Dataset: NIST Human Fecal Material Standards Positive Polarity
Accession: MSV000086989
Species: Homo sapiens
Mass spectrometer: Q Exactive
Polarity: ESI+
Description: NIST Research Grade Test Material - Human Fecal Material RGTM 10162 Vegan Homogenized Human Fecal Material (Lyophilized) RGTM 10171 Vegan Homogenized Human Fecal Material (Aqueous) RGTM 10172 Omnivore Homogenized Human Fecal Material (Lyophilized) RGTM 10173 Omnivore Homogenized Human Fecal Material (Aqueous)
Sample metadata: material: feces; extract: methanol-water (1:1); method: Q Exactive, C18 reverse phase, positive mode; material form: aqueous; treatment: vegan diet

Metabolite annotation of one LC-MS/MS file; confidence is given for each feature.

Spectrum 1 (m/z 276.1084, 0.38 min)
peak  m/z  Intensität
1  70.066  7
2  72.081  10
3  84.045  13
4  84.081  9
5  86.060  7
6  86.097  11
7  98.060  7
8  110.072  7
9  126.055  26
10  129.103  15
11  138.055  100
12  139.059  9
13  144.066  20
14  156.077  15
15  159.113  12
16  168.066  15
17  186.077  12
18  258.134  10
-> The ion is C11H18NO7+.
Chance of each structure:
28% N-Acetylmuramic Acid, CC(=O)NC1C(O)OC(CO)C(O)C1OC(C)C(=O)O as [M+H-H2O]+
20% CC(O)=NC1C2OCC(O2)C(O)C1OC(C)C(=O)O as [M+H]+
12% C=CC(=O)N(C(C)=O)C1C(O)OC(CO)C(O)C1O as [M+H]+
40% other
Annotated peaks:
70.066 C4H8N+
72.081 C4H10N+
84.045 C4H6NO+ (C7H12O6 lost)
84.081 C5H10N+ (C6H8O7 lost)
86.060 C4H8NO+ (C7H10O6 lost)
86.097 C5H12N+ (C6H6O7 lost)
98.060 C5H8NO+ (C6H10O6 lost)
126.055 C6H8NO2+ (C5H10O5 lost)
138.055 C7H8NO2+ (C4H10O5 lost)
144.066 C6H10NO3+ (C5H8O4 lost)
168.066 C8H10NO3+ (C3H8O4 lost)
186.077 C8H12NO4+ (C3H6O3 lost)

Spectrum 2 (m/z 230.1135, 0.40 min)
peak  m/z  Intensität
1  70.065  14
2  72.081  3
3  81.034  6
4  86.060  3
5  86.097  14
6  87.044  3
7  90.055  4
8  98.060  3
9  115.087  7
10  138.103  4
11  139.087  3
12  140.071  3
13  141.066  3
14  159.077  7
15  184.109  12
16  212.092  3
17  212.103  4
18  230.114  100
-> C9H16N3O4+; most likely C9H15N3O4 as [M+H]+. No structure assigned.
Annotated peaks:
70.065 C4H8N+ (C5H8N2O4 lost)
72.081 C4H10N+ (C5H6N2O4 lost)
81.034 C5H5O+ (C4H11N3O3 lost)
86.060 C4H8NO+ (C5H8N2O3 lost)
86.097 C5H12N+ (C4H4N2O4 lost)
87.044 C4H7O2+ (C5H9N3O2 lost)
90.055 C3H8NO2+ (C6H8N2O2 lost)
98.060 C5H8NO+ (C4H8N2O3 lost)
115.087 C5H11N2O+ (C4H5NO3 lost)
138.103 C7H12N3+ (C2H4O4 lost)
139.087 C7H11N2O+ (C2H5NO3 lost)
140.071 C7H10NO2+ (C2H6N2O2 lost)
141.066 C6H9N2O2+ (C3H7NO2 lost)
159.077 C6H11N2O3+ (C3H5NO lost)
184.109 C8H14N3O2+ (CH2O2 lost)
212.103 C9H14N3O3+ (H2O lost)
230.114 C9H16N3O4+ (precursor)

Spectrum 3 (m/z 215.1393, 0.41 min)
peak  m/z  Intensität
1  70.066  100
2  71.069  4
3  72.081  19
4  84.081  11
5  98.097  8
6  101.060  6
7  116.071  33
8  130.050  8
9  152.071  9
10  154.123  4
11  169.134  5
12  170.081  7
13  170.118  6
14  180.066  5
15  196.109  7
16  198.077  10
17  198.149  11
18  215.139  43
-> C10H19N2O3+; most likely C10H18N2O3 as [M+H]+. No structure assigned. Likely class: Carboxylic acids and derivatives.
Annotated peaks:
70.066 C4H8N+ (C6H11NO3 lost)
72.081 C4H10N+ (C6H9NO3 lost)
84.081 C5H10N+ (C5H9NO3 lost)
98.097 C6H12N+ (C4H7NO3 lost)
101.060 C5H9O2+ (C5H10N2O lost)
116.071 C5H10NO2+ (C5H9NO lost)
130.050 C5H8NO3+ (C5H11N lost)
152.071 C8H10NO2+ (C2H9NO lost)
154.123 C9H16NO+ (CH3NO2 lost)
169.134 C9H17N2O+ (CH2O2 lost)
170.081 C8H12NO3+ (C2H7N lost)
170.118 C9H16NO2+ (CH3NO lost)
215.139 C10H19N2O3+ (precursor)

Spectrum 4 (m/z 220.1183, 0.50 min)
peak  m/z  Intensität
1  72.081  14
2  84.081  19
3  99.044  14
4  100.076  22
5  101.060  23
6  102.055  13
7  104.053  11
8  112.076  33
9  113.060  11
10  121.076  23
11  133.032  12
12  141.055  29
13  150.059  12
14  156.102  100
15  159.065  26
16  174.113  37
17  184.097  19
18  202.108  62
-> C9H18NO5+; most likely C9H17NO5 as [M+H]+. No structure assigned.
Annotated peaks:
72.081 C4H10N+ (C5H8O5 lost)
84.081 C5H10N+ (C4H8O5 lost)
99.044 C5H7O2+ (C4H11NO3 lost)
100.076 C5H10NO+ (C4H8O4 lost)
101.060 C5H9O2+ (C4H9NO3 lost)
102.055 C4H8NO2+ (C5H10O3 lost)
112.076 C6H10NO+ (C3H8O4 lost)
113.060 C6H9O2+ (C3H9NO3 lost)
141.055 C7H9O3+ (C2H9NO2 lost)
156.102 C8H14NO2+ (CH2O2 + H2O lost)
159.065 C7H11O4+ (C2H7NO lost)
174.113 C8H16NO3+ (CH2O2 lost)
184.097 C9H14NO3+ (2 H2O lost)
202.108 C9H16NO4+ (H2O lost)

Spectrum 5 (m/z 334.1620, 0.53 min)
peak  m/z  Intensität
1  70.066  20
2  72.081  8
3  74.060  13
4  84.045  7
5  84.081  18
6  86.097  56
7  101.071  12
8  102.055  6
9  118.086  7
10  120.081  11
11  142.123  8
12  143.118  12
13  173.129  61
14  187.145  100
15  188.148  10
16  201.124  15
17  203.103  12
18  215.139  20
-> C13H24N3O7+; most likely C13H23N3O7 as [M+H]+. No structure assigned.
Annotated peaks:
70.066 C4H8N+
72.081 C4H10N+
74.060 C3H8NO+
84.045 C4H6NO+
84.081 C5H10N+
86.097 C5H12N+
101.071 C4H9N2O+
102.055 C4H8NO2+
118.086 C5H12NO2+
120.081 C8H10N+
142.123 C8H16NO+ (C5H8N2O6 lost)
143.118 C7H15N2O+ (C6H9NO6 lost)
173.129 C8H17N2O2+ (C5H7NO5 lost)
187.145 C9H19N2O2+ (C4H5NO5 lost)
201.124 C9H17N2O3+ (C4H7NO4 lost)
203.103 C8H15N2O4+ (C5H9NO3 lost)
215.139 C10H19N2O3+ (C3H5NO4 lost)

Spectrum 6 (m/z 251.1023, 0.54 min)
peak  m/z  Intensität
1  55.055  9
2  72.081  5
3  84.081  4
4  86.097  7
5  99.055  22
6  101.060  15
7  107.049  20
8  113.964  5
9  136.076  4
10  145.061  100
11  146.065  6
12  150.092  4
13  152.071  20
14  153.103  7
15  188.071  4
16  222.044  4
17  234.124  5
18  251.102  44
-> The ion is C12H15N2O4+.
Annotated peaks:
55.055 C4H7+ (C8H8N2O4 lost)
72.081 C4H10N+ (C8H5NO4 lost)
84.081 C5H10N+ (C7H5NO4 lost)
99.055 C4H7N2O+ (C8H8O3 lost)
101.060 C5H9O2+ (C7H6N2O2 lost)
107.049 C7H7O+ (C5H8N2O3 lost)
136.076 C8H10NO+ (C4H5NO3 lost)
145.061 C5H9N2O3+ (C7H6O lost)
150.092 C9H12NO+ (C3H3NO3 lost)
152.071 C8H10NO2+ (C4H5NO2 lost)
153.103 C8H13N2O+ (C4H2O3 lost)
251.102 C12H15N2O4+ (precursor)

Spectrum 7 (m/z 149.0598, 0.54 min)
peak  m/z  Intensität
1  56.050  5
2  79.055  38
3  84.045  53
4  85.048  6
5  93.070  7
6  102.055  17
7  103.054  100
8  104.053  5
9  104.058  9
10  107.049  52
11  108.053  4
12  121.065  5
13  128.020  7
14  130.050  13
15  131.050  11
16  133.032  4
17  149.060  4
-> C9H9O2+; most likely C9H8O2 as [M+H]+. No structure assigned.
Annotated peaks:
79.055 C6H7+ (C3H2O2 lost)
93.070 C7H9+ (C2O2 lost)
103.054 C8H7+ (CH2O2 lost)
107.049 C7H7O+ (C2H2O lost)
121.065 C8H9O+ (CO lost)
131.050 C9H7O+ (H2O lost)
149.060 C9H9O2+ (precursor)

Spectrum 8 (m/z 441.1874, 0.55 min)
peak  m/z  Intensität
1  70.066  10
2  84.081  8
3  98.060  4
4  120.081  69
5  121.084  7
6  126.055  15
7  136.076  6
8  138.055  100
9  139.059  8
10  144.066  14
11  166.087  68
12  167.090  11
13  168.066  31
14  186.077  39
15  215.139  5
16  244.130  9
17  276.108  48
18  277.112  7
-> C20H29N2O9+; most likely C20H28N2O9 as [M+H]+. No structure assigned.
Annotated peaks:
70.066 C4H8N+
84.081 C5H10N+
98.060 C5H8NO+
120.081 C8H10N+
126.055 C6H8NO2+
136.076 C8H10NO+
138.055 C7H8NO2+
144.066 C6H10NO3+
166.087 C9H12NO2+
168.066 C8H10NO3+
186.077 C8H12NO4+
215.139 C10H19N2O3+
276.108 C11H18NO7+ (C9H11NO2 lost)

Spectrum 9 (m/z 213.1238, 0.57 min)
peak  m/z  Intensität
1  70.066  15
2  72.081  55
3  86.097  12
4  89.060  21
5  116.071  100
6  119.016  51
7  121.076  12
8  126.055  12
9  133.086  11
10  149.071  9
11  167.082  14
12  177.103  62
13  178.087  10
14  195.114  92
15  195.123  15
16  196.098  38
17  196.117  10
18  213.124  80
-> C10H17N2O3+; most likely C10H16N2O3 as [M+H]+. No structure assigned.
Chance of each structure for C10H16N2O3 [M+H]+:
16% OCCc1cnc(CCO)c(CCO)n1 (in silico)
84% other
Annotated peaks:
70.066 C4H8N+ (C6H9NO3 lost)
72.081 C4H10N+ (C6H7NO3 lost)
86.097 C5H12N+ (C5H5NO3 lost)
89.060 C4H9O2+ (C6H8N2O lost)
116.071 C5H10NO2+ (C5H7NO lost)
121.076 C7H9N2+ (C3H8O3 lost)
126.055 C6H8NO2+ (C4H9NO lost)
133.086 C6H13O3+ (C4H4N2 lost)
149.071 C8H9N2O+ (C2H8O2 lost)
167.082 C8H11N2O2+ (C2H6O lost)
177.103 C10H13N2O+ (2 H2O lost)
178.087 C10H12NO2+ (H2O + NH3 lost)
195.114 C10H15N2O2+ (H2O lost)
196.098 C10H14NO3+ (NH3 lost)
213.124 C10H17N2O3+ (precursor)

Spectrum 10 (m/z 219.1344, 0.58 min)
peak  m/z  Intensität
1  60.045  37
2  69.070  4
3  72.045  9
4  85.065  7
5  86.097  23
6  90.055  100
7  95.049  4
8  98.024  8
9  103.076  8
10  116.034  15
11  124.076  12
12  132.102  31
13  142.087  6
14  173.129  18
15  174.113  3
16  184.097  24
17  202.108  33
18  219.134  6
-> C9H19N2O4+; most likely C9H18N2O4 as [M+H]+. No structure assigned. Likely class: Carboxylic acids and derivatives.
Chance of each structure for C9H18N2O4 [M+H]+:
47% Pantothenamide, CC(C)(CO)C(O)C(=O)NCCC(N)=O
4% CC(C)(CN)C(O)C(=O)NCCC(=O)O
49% other
Annotated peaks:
60.045 C2H6NO+ (C7H13NO3 lost)
72.045 C3H6NO+ (C6H13NO3 lost)
85.065 C5H9O+ (C4H10N2O3 lost)
86.097 C5H12N+ (C4H7NO4 lost)
90.055 C3H8NO2+ (C6H11NO2 lost)
98.024 C4H4NO2+ (C5H15NO2 lost)
103.076 C5H11O2+ (C4H8N2O2 lost)
116.034 C4H6NO3+ (C5H13NO lost)
124.076 C7H10NO+ (C2H9NO3 lost)
132.102 C6H14NO2+ (C3H5NO2 lost)
142.087 C7H12NO2+ (C2H7NO2 lost)
173.129 C8H17N2O2+ (CH2O2 lost)
184.097 C9H14NO3+ (H2O + NH3 lost)
202.108 C9H16NO4+ (NH3 lost)
219.134 C9H19N2O4+ (precursor)

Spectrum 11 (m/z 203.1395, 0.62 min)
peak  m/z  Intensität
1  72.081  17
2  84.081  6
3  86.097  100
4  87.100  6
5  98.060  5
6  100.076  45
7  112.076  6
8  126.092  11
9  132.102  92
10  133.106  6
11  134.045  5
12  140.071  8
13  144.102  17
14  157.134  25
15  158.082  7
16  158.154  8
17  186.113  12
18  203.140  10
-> C9H19N2O3+; most likely C9H18N2O3 as [M+H]+. No structure assigned. Likely class: Carboxylic acids and derivatives.
Chance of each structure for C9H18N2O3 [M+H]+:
11% Ala-Leu, CC(C)CC(NC(=O)C(C)N)C(=O)O
8% Ala-Ile, CCC(C)C(NC(=O)C(C)N)C(=O)O
81% other
Annotated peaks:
72.081 C4H10N+ (C5H9NO3 lost)
84.081 C5H10N+ (C4H9NO3 lost)
86.097 C5H12N+ (C4H7NO3 lost)
98.060 C5H8NO+ (C4H11NO2 lost)
100.076 C5H10NO+ (C4H9NO2 lost)
112.076 C6H10NO+ (C3H9NO2 lost)
126.092 C7H12NO+ (C2H7NO2 lost)
132.102 C6H14NO2+ (C3H5NO lost)
140.071 C7H10NO2+ (C2H9NO lost)
144.102 C7H14NO2+ (C2H5NO lost)
157.134 C8H17N2O+ (CH2O2 lost)
158.082 C7H12NO3+ (C2H7N lost)
186.113 C9H16NO3+ (NH3 lost)
203.140 C9H19N2O3+ (precursor)

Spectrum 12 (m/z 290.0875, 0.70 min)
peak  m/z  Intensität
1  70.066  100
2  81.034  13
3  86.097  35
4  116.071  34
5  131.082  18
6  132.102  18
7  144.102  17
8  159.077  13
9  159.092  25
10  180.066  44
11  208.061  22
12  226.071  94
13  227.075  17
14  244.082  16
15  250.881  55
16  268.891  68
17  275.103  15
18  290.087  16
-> C11H16NO8+; most likely C11H15NO8 as [M+H]+. No structure assigned. Likely class: Carboxylic acids and derivatives.
Annotated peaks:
70.066 C4H8N+
81.034 C5H5O+
86.097 C5H12N+
116.071 C5H10NO2+ (C6H6O6 lost)
144.102 C7H14NO2+ (C4H2O6 lost)
180.066 C9H10NO3+ (C2H6O5 lost)
208.061 C10H10NO4+ (CH6O4 lost)
226.071 C10H12NO5+ (CH2O2 + H2O lost)
244.082 C10H14NO6+ (CH2O2 lost)
290.087 C11H16NO8+ (precursor)

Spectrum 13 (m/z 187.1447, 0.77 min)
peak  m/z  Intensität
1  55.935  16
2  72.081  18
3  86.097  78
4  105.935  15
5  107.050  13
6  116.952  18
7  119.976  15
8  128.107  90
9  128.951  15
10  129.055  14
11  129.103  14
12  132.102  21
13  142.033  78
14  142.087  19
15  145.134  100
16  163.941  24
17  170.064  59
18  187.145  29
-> C9H18N2O2, seen as [M+H]+; assigned to N-(5-acetamidopentyl)acetamide, CC(=O)NCCCCCNC(C)=O. Likely class: Carboxylic acids and derivatives.
Chance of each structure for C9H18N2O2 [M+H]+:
92% N-(5-acetamidopentyl)acetamide, CC(=O)NCCCCCNC(C)=O
8% other
Annotated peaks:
72.081 C4H10N+ (C5H9NO2 lost)
86.097 C5H12N+ (C4H7NO2 lost)
128.107 C7H14NO+ from *CCCCCNC(C)=O
129.103 C6H13N2O+ (C3H6O lost)
132.102 C6H14NO2+ (C3H5N lost)
142.087 C7H12NO2+ (C2H7N lost)
145.134 C7H17N2O+ (C2H2O lost)
187.145 C9H19N2O2+ (precursor)

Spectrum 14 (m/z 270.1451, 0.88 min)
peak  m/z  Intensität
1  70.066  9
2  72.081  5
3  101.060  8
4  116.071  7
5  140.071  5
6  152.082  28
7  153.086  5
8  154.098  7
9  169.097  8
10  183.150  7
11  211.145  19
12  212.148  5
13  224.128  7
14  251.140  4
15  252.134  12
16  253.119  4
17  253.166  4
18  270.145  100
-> Best ion formula, uncertain: C12H20N3O4+.
Annotated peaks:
70.066 C4H8N+
72.081 C4H10N+ (C8H10N2O4 lost)
101.060 C5H9O2+ (C7H11N3O2 lost)
116.071 C5H10NO2+ (C7H10N2O2 lost)
140.071 C7H10NO2+ (C5H10N2O2 lost)
152.082 C7H10N3O+ (C5H10O3 lost)
154.098 C7H12N3O+ (C5H8O3 lost)
169.097 C8H13N2O2+ (C4H7NO2 lost)
183.150 C10H19N2O+ (C2HNO3 lost)
211.145 C11H19N2O2+ (CHNO2 lost)
252.134 C12H18N3O3+ (H2O lost)
253.119 C12H17N2O4+ (NH3 lost)
270.145 C12H20N3O4+ (precursor)

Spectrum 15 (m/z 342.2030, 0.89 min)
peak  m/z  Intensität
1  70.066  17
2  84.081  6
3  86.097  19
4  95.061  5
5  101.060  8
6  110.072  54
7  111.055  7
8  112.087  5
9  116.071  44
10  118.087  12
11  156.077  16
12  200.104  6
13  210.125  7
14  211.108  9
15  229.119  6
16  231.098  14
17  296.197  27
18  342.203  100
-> C16H28N3O5+; most likely C16H27N3O5 as [M+H]+. No structure assigned.
Annotated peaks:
70.066 C4H8N+
84.081 C5H10N+
86.097 C5H12N+
95.061 C5H7N2+
101.060 C5H9O2+
110.072 C5H8N3+
111.055 C5H7N2O+
112.087 C5H10N3+
116.071 C5H10NO2+
118.087 C5H12NO2+
156.077 C6H10N3O2+ (C10H18O3 lost)
200.104 C8H14N3O3+ (C8H14O2 lost)
210.125 C10H16N3O2+ (C6H12O3 lost)
211.108 C10H15N2O3+ (C6H13NO2 lost)
229.119 C10H17N2O4+ (C6H11NO lost)
231.098 C9H15N2O5+ (C7H13N lost)
296.197 C15H26N3O3+ (CH2O2 lost)
342.203 C16H28N3O5+ (precursor)

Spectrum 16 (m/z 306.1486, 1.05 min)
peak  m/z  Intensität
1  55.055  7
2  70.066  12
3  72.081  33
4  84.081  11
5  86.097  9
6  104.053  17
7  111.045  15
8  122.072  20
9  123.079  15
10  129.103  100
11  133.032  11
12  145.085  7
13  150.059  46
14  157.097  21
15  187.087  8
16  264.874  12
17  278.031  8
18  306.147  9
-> C12H24N3O4S+; most likely C12H23N3O4S as [M+H]+. No structure assigned. Likely class: Carboxylic acids and derivatives.
Chance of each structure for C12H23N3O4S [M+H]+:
33% Gly-Val-Met, CSCCC(NC(=O)C(NC(=O)CN)C(C)C)C(=O)O
67% other
Annotated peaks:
55.055 C4H7+
70.066 C4H8N+
72.081 C4H10N+
84.081 C5H10N+
86.097 C5H12N+
104.053 C4H10NS+
111.045 C6H7O2+ (C6H17N3O2S lost)
122.072 C6H8N3+ (C6H16O4S lost)
123.079 C6H9N3+•
129.103 C6H13N2O+ (C6H11NO3S lost)
133.032 C5H9O2S+ (C7H15N3O2 lost)
150.059 C5H12NO2S+ (C7H12N2O2 lost)
157.097 C7H13N2O2+ (C5H11NO2S lost)
187.087 C11H11N2O+ (CH13NO3S lost)
306.147 C12H24N3O4S+ (precursor)

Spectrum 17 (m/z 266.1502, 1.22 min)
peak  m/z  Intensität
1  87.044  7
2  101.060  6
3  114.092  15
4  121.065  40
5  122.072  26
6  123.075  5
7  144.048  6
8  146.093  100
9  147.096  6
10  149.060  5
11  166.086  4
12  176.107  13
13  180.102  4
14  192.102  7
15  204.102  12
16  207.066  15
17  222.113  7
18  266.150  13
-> Best ion formula, uncertain: C13H20N3O3+.
Annotated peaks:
87.044 C4H7O2+ (C9H13N3O lost)
101.060 C5H9O2+ (C8H11N3O lost)
114.092 C6H12NO+ (C7H8N2O2 lost)
121.065 C8H9O+ (C5H11N3O2 lost)
122.072 C6H8N3+ (C7H12O3 lost)
146.093 C5H12N3O2+ (C8H8O lost)
149.060 C9H9O2+ (C4H11N3O lost)
166.086 C9H12NO2+ (C4H8N2O lost)
176.107 C11H14NO+ (C2H6N2O2 lost)
180.102 C10H14NO2+ (C3H6N2O lost)
192.102 C11H14NO2+ (C2H6N2O lost)
204.102 C12H14NO2+ (CH6N2O lost)
222.113 C12H16NO3+ (CH4N2 lost)
266.150 C13H20N3O3+ (precursor)

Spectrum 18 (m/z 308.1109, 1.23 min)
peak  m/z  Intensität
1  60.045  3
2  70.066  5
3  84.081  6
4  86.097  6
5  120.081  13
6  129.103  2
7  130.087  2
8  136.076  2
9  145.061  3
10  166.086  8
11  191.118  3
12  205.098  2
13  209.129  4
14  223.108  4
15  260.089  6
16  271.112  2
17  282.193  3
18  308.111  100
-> The ion is C13H19NNaO6+. Another ion of the same compound would help confirm this.
Annotated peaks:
60.045 C2H6NO+
70.066 C4H8N+
84.081 C5H10N+
86.097 C5H12N+
120.081 C8H10N+ (C5H9NaO6 lost)
130.087 C6H12NO2+ (C7H7NaO4 lost)
136.076 C8H10NO+ (C5H9NaO5 lost)
166.086 C9H12NO2+ (C4H7NaO4 lost)
260.089 C12H15NNaO4+ (CH4O2 lost)
308.111 C13H19NNaO6+ (precursor)

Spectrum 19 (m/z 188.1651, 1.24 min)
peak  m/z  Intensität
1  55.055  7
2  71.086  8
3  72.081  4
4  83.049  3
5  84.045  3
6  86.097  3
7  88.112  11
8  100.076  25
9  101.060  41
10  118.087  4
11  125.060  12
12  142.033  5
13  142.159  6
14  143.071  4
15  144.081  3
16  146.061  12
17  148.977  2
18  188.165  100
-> C10H22NO2+; most likely C10H21NO2 as [M+H]+. No structure assigned.
Chance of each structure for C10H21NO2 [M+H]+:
5% 5-(pentan-2-ylamino)pentanoic acid, CCCC(C)NCCCCC(=O)O
5% 3-methyl-2-(pentan-2-ylamino)butanoic acid, CCCC(C)NC(C(=O)O)C(C)C
90% other
Annotated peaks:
55.055 C4H7+ (C6H15NO2 lost)
71.086 C5H11+ (C5H11NO2 lost)
72.081 C4H10N+ (C6H12O2 lost)
83.049 C5H7O+ (C5H15NO lost)
84.045 C4H6NO+ (C6H16O lost)
86.097 C5H12N+ (C5H10O2 lost)
88.112 C5H14N+ (C5H8O2 lost)
100.076 C5H10NO+ (C5H12O lost)
101.060 C5H9O2+ (C5H13N lost)
118.087 C5H12NO2+ (C5H10 lost)
142.159 C9H20N+ (CH2O2 lost)
188.165 C10H22NO2+ (precursor)

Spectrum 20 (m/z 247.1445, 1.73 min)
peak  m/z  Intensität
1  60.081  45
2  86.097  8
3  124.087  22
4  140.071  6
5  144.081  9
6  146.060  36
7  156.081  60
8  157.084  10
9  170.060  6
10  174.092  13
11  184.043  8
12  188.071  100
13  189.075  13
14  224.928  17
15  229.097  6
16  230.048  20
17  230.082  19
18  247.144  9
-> The ion is C14H19N2O2+.
Annotated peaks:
60.081 C3H10N+ (C11H9NO2 lost)
86.097 C5H12N+ (C9H7NO2 lost)
140.071 C7H10NO2+ (C7H9N lost)
144.081 C10H10N+ (C4H9NO2 lost)
146.060 C9H8NO+ (C5H11NO lost)
156.081 C11H10N+ (C3H9NO2 lost)
170.060 C11H8NO+ (C3H11NO lost)
174.092 C11H12NO+ (C3H7NO lost)
188.071 C11H10NO2+ (C3H9N lost)
247.144 C14H19N2O2+ (precursor)
